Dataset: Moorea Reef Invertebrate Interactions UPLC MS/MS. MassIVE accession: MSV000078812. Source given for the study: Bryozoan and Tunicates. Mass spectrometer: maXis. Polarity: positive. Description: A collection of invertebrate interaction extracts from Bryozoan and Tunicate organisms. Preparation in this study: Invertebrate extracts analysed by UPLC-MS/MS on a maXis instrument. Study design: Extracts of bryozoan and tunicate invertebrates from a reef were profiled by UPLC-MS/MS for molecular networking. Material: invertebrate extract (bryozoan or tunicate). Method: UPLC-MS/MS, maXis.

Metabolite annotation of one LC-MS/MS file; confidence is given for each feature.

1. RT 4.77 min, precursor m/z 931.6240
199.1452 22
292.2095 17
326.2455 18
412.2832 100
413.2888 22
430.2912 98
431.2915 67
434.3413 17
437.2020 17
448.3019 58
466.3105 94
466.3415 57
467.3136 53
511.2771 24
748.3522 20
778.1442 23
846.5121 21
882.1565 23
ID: Ion formula C52H87N2O12+; adduct and structure open. Estimated probability 1.00.

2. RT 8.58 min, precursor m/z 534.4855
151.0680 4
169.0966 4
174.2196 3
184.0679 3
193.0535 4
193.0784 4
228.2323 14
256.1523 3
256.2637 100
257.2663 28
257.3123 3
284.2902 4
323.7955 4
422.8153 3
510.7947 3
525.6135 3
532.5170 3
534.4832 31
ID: Ion formula C32H65NNaO3+; adduct and structure open. Another ion of the same compound would help confirm this. Estimated probability 0.96.
